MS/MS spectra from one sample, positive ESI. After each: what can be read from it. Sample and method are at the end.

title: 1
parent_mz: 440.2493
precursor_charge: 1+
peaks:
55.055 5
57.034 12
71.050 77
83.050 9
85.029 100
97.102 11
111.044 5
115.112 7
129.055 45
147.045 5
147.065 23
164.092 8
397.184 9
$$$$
Ion C19H38NO10+, likely [M+NH4]+ of C19H34O10; structure open. Energy setting: 27.5.
Annotated peaks: 164.092 C6H14NO4+; 147.065 C6H11O4+; 129.055 C6H9O3+; 115.112 C7H15O+; 111.044 C6H7O2+; 97.102 C7H13+; 85.029 C4H5O2+; 83.050 C5H7O+; 71.050 C4H7O+; 57.034 C3H5O+; 55.055 C4H7+

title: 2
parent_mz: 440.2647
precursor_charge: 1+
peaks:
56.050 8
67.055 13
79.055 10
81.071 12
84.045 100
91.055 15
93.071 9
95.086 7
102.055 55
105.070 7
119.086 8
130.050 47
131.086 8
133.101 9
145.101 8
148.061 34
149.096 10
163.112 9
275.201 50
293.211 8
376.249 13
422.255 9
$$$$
Ion formula C23H38NO7+; adduct and structure open. Class: Carboxylic acids and derivatives. Energy setting: 27.5.
Annotated peaks: 422.255 C23H36NO6+ loss of H2O; 376.249 C22H34NO4+ loss of CH2O2 + H2O; 293.211 C18H29O3+ loss of C5H9NO4; 275.201 C18H27O2+ loss of C5H11NO5; 163.112 C11H15O+; 149.096 C10H13O+; 148.061 C5H10NO4+; 145.101 C11H13+; 133.101 C10H13+; 131.086 C10H11+; 130.050 C5H8NO3+; 119.086 C9H11+; 105.070 C8H9+; 102.055 C4H8NO2+; 95.086 C7H11+; 93.071 C7H9+; 91.055 C7H7+; 84.045 C4H6NO+; 81.071 C6H9+; 79.055 C6H7+; 67.055 C5H7+; 56.050 C3H6N+

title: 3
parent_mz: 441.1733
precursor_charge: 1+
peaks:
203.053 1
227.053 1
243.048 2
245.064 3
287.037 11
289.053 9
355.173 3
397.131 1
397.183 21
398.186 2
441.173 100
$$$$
Ion C19H30NaO10+, likely [M+Na]+ of C19H30O10; structure open. Energy setting: 27.5.
Chance of each structure for C19H30O10 [M+Na]+: CC(C)C1=CC(OC2OC(COC(=O)CC(=O)O)C(O)C(O)C2O)C(C)(O)CC1 (0.17); C=CC(C)(O)CCC=C(C)COC1OC(COC(=O)CC(=O)O)C(O)C(O)C1O (in silico) (0.05); something else (0.78)
Annotated peaks: 441.173 C19H30NaO10+ precursor; 397.183 C18H30NaO8+ loss of CO2; 355.173 C16H28NaO7+ loss of C3H2O3; 289.053 C9H14NaO9+ loss of C10H16O; 287.037 C9H12NaO9+ loss of C10H18O; 245.064 C8H14NaO7+ loss of C11H16O3; 243.048 C8H12NaO7+ loss of C11H18O3; 227.053 C8H12NaO6+; 203.053 C6H12NaO6+

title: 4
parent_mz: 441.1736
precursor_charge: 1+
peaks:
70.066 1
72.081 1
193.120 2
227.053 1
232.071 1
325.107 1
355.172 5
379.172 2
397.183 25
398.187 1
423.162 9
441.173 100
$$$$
Ion C19H30NaO10+, likely [M+Na]+ of C19H30O10; structure open. Energy setting: 27.5.
Chance of each structure for C19H30O10 [M+Na]+: CC(C)C1=CC(OC2OC(COC(=O)CC(=O)O)C(O)C(O)C2O)C(C)(O)CC1 (0.12); C=CC(C)(O)CCC=C(C)COC1OC(COC(=O)CC(=O)O)C(O)C(O)C1O (in silico) (0.08); something else (0.80)
Annotated peaks: 441.173 C19H30NaO10+ precursor; 423.162 C19H28NaO9+ loss of H2O; 397.183 C18H30NaO8+ loss of CO2; 355.172 C16H28NaO7+ loss of C3H2O3; 227.053 C8H12NaO6+; 193.120 C10H18NaO2+

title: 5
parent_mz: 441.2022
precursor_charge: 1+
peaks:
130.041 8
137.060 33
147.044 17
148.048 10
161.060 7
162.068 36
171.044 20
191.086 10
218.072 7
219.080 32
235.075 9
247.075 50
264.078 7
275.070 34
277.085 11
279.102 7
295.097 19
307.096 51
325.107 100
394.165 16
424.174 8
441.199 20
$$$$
Best ion formula, uncertain: C24H29N2O6+. Energy setting: 27.5.
Annotated peaks: 441.199 C24H29N2O6+ precursor; 394.165 C23H24NO5+ loss of CH5NO; 325.107 C19H17O5+ loss of C5H12N2O; 307.096 C19H15O4+ loss of C5H14N2O2; 295.097 C18H15O4+ loss of C6H14N2O2; 279.102 C18H15O3+ loss of C6H14N2O3; 277.085 C18H13O3+ loss of C6H16N2O3; 247.075 C17H11O2+ loss of C7H18N2O4; 235.075 C16H11O2+; 219.080 C16H11O+; 191.086 C15H11+; 171.044 C11H7O2+; 162.068 C10H10O2+•; 161.060 C10H9O2+; 147.044 C9H7O2+; 137.060 C8H9O2+

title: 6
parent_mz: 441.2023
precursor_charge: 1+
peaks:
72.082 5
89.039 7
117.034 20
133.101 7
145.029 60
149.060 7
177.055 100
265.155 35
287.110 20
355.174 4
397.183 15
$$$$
Level 3: C24H28N2O6 | [M+H]+ | Diferuloyl putrescine or isomer | COc1cc(C=CC(=O)NCCCCNC(=O)C=Cc2ccc(O)c(OC)c2)ccc1O. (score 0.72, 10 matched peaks). Energy setting: 27.5.
Annotated peaks: 265.155 C14H21N2O3+ loss of C10H8O3; 177.055 C10H9O3+; 149.060 C9H9O2+; 145.029 C9H5O2+; 117.034 C8H5O+

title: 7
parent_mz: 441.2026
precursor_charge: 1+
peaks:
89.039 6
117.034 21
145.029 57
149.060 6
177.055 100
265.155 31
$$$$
Formula C24H28N2O6, ion [M+H]+. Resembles Diferuloyl putrescine (COc1cc(C=CC(=O)NCCCCNC(=O)C=Cc2ccc(O)c(OC)c2)ccc1O) but not peak for peak; possibly an isomer. Energy setting: 27.5.
Annotated peaks: 265.155 C14H21N2O3+ loss of C10H8O3; 177.055 C10H9O3+; 149.060 C9H9O2+; 145.029 C9H5O2+; 117.034 C8H5O+

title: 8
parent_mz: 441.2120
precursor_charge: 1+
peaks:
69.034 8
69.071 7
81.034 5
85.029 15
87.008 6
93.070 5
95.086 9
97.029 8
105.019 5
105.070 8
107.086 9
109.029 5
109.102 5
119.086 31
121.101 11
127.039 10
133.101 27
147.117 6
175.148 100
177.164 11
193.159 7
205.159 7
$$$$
Ion formula C22H33O9+; adduct and structure open. Energy setting: 27.5.
Annotated peaks: 205.159 C14H21O+; 193.159 C13H21O+; 177.164 C13H21+; 175.148 C13H19+; 147.117 C11H15+; 133.101 C10H13+; 127.039 C6H7O3+; 121.101 C9H13+; 119.086 C9H11+; 109.102 C8H13+; 109.029 C6H5O2+; 107.086 C8H11+; 105.070 C8H9+; 105.019 C3H5O4+; 97.029 C5H5O2+; 95.086 C7H11+; 93.070 C7H9+; 87.008 C3H3O3+; 85.029 C4H5O2+; 81.034 C5H5O+; 69.071 C5H9+; 69.034 C4H5O+

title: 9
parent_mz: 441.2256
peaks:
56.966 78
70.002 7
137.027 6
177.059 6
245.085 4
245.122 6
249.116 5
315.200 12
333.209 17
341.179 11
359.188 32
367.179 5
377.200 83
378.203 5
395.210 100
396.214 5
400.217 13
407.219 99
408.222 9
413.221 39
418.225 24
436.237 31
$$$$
Unknown. Energy setting: 27.5.

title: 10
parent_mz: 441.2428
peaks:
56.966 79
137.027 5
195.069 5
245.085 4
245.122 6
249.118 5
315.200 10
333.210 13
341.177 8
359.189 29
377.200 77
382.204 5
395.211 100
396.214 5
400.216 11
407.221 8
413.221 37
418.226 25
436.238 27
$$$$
No annotation. Energy setting: 27.5.

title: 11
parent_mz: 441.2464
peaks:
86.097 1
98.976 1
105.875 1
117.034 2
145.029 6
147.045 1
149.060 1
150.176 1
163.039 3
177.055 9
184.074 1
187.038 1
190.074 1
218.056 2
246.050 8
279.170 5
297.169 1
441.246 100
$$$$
Unknown. Energy setting: 27.5.

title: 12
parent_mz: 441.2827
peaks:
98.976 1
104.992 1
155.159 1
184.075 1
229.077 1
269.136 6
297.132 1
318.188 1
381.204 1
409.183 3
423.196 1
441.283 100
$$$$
Unassigned. Energy setting: 27.5.

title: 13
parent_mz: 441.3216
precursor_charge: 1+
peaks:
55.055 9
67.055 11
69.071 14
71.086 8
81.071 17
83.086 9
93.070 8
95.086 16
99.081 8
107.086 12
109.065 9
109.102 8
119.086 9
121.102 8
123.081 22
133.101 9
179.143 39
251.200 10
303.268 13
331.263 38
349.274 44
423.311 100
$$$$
Ion C25H45O6+, likely [M+H]+ of C25H44O6; structure open. Energy setting: 27.5.
Chance of each structure for C25H44O6 [M+H]+: 2,3-dihydroxypropyl (Z)-9,10-diacetyloctadec-9-enoate, CCCCCCCCC(C(C)=O)=C(CCCCCCCC(=O)OCC(O)CO)C(C)=O (0.11); something else (0.89)
Annotated peaks: 423.311 C25H43O5+ loss of H2O; 349.274 C22H37O3+ loss of C3H8O3; 331.263 C22H35O2+ loss of C3H10O4; 251.200 C16H27O2+ loss of C9H18O4; 179.143 C12H19O+; 133.101 C10H13+; 123.081 C8H11O+; 121.102 C9H13+; 119.086 C9H11+; 109.102 C8H13+; 109.065 C7H9O+; 107.086 C8H11+; 99.081 C6H11O+; 95.086 C7H11+; 93.070 C7H9+; 83.086 C6H11+; 81.071 C6H9+; 71.086 C5H11+; 69.071 C5H9+; 67.055 C5H7+; 55.055 C4H7+

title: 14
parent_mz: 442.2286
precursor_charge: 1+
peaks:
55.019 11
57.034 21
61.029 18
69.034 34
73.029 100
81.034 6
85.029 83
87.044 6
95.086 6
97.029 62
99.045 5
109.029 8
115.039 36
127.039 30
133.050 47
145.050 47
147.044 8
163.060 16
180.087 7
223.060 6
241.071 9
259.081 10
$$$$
Ion C18H36NO11+, likely [M+NH4]+ of C18H32O11; structure open. Energy setting: 27.5.
Annotated peaks: 241.071 C11H13O6+; 223.060 C11H11O5+; 180.087 C6H14NO5+; 163.060 C6H11O5+; 147.044 C9H7O2+; 145.050 C6H9O4+; 133.050 C5H9O4+; 127.039 C6H7O3+; 115.039 C5H7O3+; 109.029 C6H5O2+; 99.045 C5H7O2+; 97.029 C5H5O2+; 95.086 C7H11+; 87.044 C4H7O2+; 85.029 C4H5O2+; 81.034 C5H5O+; 73.029 C3H5O2+; 69.034 C4H5O+; 61.029 C2H5O2+; 57.034 C3H5O+; 55.019 C3H3O+

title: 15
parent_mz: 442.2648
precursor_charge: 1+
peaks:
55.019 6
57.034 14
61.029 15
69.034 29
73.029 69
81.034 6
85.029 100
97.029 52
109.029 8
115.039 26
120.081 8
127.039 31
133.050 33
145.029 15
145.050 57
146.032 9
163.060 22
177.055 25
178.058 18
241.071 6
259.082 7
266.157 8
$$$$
CCCCCCCCOC1OC(COC2OCC(O)C(O)C2O)C(O)C(O)C1O or a close isomer (C19H36O10, [M+NH4]+). Class: Fatty Acyls. Energy setting: 27.5.
Chance of each structure for C19H36O10 [M+NH4]+: CCCCCCCCOC1OC(COC2OCC(O)C(O)C2O)C(O)C(O)C1O (0.15); something else (0.85)
Annotated peaks: 241.071 C11H13O6+; 177.055 C10H9O3+; 163.060 C6H11O5+; 145.050 C6H9O4+; 145.029 C9H5O2+; 133.050 C5H9O4+; 127.039 C6H7O3+; 115.039 C5H7O3+; 109.029 C6H5O2+; 97.029 C5H5O2+; 85.029 C4H5O2+; 81.034 C5H5O+; 73.029 C3H5O2+; 69.034 C4H5O+; 61.029 C2H5O2+; 57.034 C3H5O+; 55.019 C3H3O+

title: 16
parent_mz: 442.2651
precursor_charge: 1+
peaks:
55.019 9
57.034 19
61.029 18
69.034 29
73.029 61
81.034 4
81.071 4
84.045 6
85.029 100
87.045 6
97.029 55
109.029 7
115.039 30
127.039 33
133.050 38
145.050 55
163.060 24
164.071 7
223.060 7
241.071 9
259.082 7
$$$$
Ion formula C19H40NO10+; adduct and structure open. Energy setting: 27.5.
Annotated peaks: 241.071 C11H13O6+; 223.060 C11H11O5+; 164.071 C9H10NO2+; 163.060 C6H11O5+; 145.050 C6H9O4+; 133.050 C5H9O4+; 127.039 C6H7O3+; 115.039 C5H7O3+; 109.029 C6H5O2+; 97.029 C5H5O2+; 87.045 C4H7O2+; 85.029 C4H5O2+; 81.071 C6H9+; 81.034 C5H5O+; 73.029 C3H5O2+; 69.034 C4H5O+; 61.029 C2H5O2+; 57.034 C3H5O+; 55.019 C3H3O+

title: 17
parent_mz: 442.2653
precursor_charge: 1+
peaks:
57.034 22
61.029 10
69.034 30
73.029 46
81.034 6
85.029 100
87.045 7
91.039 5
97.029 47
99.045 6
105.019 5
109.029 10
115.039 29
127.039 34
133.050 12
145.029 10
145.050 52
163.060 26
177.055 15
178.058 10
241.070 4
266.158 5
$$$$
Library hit: 2-octoxy-6-[[(2S,3R,4S,5R)-3,4,5-trihydroxyoxan-2-yl]oxymethyl]oxane-3,4,5-triol; C19H36O10; [M+NH4]+; CCCCCCCCOC1OC(COC2OCC(O)C(O)C2O)C(O)C(O)C1O. A positional isomer or stereoisomer could give the same spectrum. Energy setting: 27.5.
Annotated peaks: 241.070 C11H13O6+; 163.060 C6H11O5+; 145.050 C6H9O4+; 133.050 C5H9O4+; 127.039 C6H7O3+; 115.039 C5H7O3+; 109.029 C6H5O2+; 99.045 C5H7O2+; 97.029 C5H5O2+; 91.039 C3H7O3+; 87.045 C4H7O2+; 85.029 C4H5O2+; 81.034 C5H5O+; 73.029 C3H5O2+; 69.034 C4H5O+; 61.029 C2H5O2+; 57.034 C3H5O+

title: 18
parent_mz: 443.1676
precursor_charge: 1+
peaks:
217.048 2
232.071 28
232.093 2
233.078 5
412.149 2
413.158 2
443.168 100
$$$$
Ion C22H28NaO8+, likely [M+Na]+ of C22H28O8; structure open. Energy setting: 27.5.
Chance of each structure for C22H28O8 [M+Na]+: COc1cc(CC(CO)Oc2c(OC)cc(C=CCO)cc2OC)cc(OC)c1O (0.18); something else (0.82)
Annotated peaks: 443.168 C22H28NaO8+ precursor; 413.158 C21H26NaO7+ loss of CH2O; 233.078 C11H14NaO4+; 232.071 C11H13NaO4+•; 217.048 C10H10NaO4+

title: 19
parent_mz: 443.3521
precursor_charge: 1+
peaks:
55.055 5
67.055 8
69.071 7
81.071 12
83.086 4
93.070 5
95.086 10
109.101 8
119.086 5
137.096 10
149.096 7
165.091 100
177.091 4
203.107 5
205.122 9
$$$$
Ion formula C29H47O3+; adduct and structure open. Energy setting: 27.5.
Annotated peaks: 205.122 C13H17O2+; 203.107 C13H15O2+; 177.091 C11H13O2+; 165.091 C10H13O2+; 149.096 C10H13O+; 137.096 C9H13O+; 119.086 C9H11+; 109.101 C8H13+; 95.086 C7H11+; 93.070 C7H9+; 83.086 C6H11+; 81.071 C6H9+; 69.071 C5H9+; 67.055 C5H7+; 55.055 C4H7+

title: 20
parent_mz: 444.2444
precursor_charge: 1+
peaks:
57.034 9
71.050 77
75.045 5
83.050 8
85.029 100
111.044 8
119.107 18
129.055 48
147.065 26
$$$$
Ion C18H38NO11+, likely [M+NH4]+ of C18H34O11; structure open. Energy setting: 27.5.
Annotated peaks: 147.065 C6H11O4+; 129.055 C6H9O3+; 119.107 C6H15O2+; 111.044 C6H7O2+; 85.029 C4H5O2+; 83.050 C5H7O+; 75.045 C3H7O2+; 71.050 C4H7O+; 57.034 C3H5O+

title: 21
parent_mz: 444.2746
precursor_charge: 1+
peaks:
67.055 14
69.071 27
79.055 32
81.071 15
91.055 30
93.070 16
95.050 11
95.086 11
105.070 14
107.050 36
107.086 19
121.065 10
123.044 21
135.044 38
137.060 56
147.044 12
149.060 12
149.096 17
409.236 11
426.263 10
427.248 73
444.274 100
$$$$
Best ion formula, uncertain: C26H38NO5+. Energy setting: 27.5.
Annotated peaks: 444.274 C26H38NO5+ precursor; 427.248 C26H35O5+ loss of NH3; 149.096 C10H13O+; 149.060 C9H9O2+; 147.044 C9H7O2+; 137.060 C8H9O2+; 135.044 C8H7O2+; 123.044 C7H7O2+; 121.065 C8H9O+; 107.086 C8H11+; 107.050 C7H7O+; 105.070 C8H9+; 95.086 C7H11+; 95.050 C6H7O+; 93.070 C7H9+; 91.055 C7H7+; 81.071 C6H9+; 79.055 C6H7+; 69.071 C5H9+; 67.055 C5H7+

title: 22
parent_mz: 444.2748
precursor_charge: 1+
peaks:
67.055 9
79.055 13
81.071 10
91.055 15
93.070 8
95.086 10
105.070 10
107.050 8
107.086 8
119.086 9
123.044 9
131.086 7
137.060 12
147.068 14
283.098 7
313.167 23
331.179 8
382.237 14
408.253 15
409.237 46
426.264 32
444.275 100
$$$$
Best ion formula, uncertain: C26H38NO5+. Energy setting: 27.5.
Annotated peaks: 444.275 C26H38NO5+ precursor; 426.264 C26H36NO4+ loss of H2O; 409.237 C26H33O4+ loss of H2O + NH3; 408.253 C26H34NO3+ loss of 2 H2O; 331.179 C19H25NO4+•; 313.167 C19H23NO3+•; 147.068 C9H9NO+•; 137.060 C8H9O2+; 131.086 C10H11+; 123.044 C7H7O2+; 119.086 C9H11+; 107.086 C8H11+; 107.050 C7H7O+; 105.070 C8H9+; 95.086 C7H11+; 93.070 C7H9+; 91.055 C7H7+; 81.071 C6H9+; 79.055 C6H7+; 67.055 C5H7+

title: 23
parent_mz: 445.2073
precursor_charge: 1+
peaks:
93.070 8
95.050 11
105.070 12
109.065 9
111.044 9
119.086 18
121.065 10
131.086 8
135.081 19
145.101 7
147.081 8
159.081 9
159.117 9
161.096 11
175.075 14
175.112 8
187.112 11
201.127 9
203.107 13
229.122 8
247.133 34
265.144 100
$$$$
Level 3: C21H32O10 | [M+H]+ | C1C(OC2OC(CO)C(O)C(O)C2O)CC2(C)OCC1(C)C2(O)C=CC(C)=CC(=O)O or isomer. Energy setting: 27.5.
Annotated peaks: 265.144 C15H21O4+ loss of C6H12O6; 247.133 C15H19O3+ loss of C6H14O7; 229.122 C15H17O2+; 201.127 C14H17O+; 187.112 C13H15O+; 175.075 C11H11O2+; 161.096 C11H13O+; 159.117 C12H15+; 159.081 C11H11O+; 147.081 C10H11O+; 145.101 C11H13+; 135.081 C9H11O+; 131.086 C10H11+; 121.065 C8H9O+; 119.086 C9H11+; 111.044 C6H7O2+; 109.065 C7H9O+; 105.070 C8H9+; 95.050 C6H7O+

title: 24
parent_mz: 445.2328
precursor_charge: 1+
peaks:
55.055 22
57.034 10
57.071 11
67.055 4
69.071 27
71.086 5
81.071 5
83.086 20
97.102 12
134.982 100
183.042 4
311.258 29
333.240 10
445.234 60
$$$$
Ion C20H39NaO7P+, likely [M+Na]+ of C20H39O7P; structure open. Energy setting: 27.5.
Chance of each structure for C20H39O7P [M+Na]+: CCCCCCC=CCCCCCCCC(=O)OCC(O)COP(=O)(O)OC (in silico) (0.17); something else (0.83)
Annotated peaks: 445.234 C20H39NaO7P+ precursor; 333.240 C19H34NaO3+ loss of CH5O4P; 311.258 C19H35O3+ loss of CH4NaO4P; 134.982 CH5NaO4P+; 97.102 C7H13+; 83.086 C6H11+; 81.071 C6H9+; 71.086 C5H11+; 69.071 C5H9+; 67.055 C5H7+; 57.071 C4H9+; 57.034 C3H5O+; 55.055 C4H7+

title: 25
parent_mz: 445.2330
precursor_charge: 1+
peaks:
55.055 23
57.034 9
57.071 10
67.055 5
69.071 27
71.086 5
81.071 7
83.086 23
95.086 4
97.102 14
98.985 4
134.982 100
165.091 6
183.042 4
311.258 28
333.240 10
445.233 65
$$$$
Ion C20H39NaO7P+, likely [M+Na]+ of C20H39O7P; structure open. Energy setting: 27.5.
Chance of each structure for C20H39O7P [M+Na]+: CCCCCCC=CCCCCCCCC(=O)OCC(O)COP(=O)(O)OC (in silico) (0.17); something else (0.83)
Annotated peaks: 445.233 C20H39NaO7P+ precursor; 333.240 C19H34NaO3+ loss of CH5O4P; 311.258 C19H35O3+ loss of CH4NaO4P; 165.091 C10H13O2+; 134.982 CH5NaO4P+; 97.102 C7H13+; 95.086 C7H11+; 83.086 C6H11+; 81.071 C6H9+; 71.086 C5H11+; 69.071 C5H9+; 67.055 C5H7+; 57.071 C4H9+; 57.034 C3H5O+; 55.055 C4H7+

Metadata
Study organism: Sagittaria trifolia
Mass spectrometer: Q Exactive
Study: Reference metabolome of Sagittaria trifolia, several tissues, redundant spectra removed
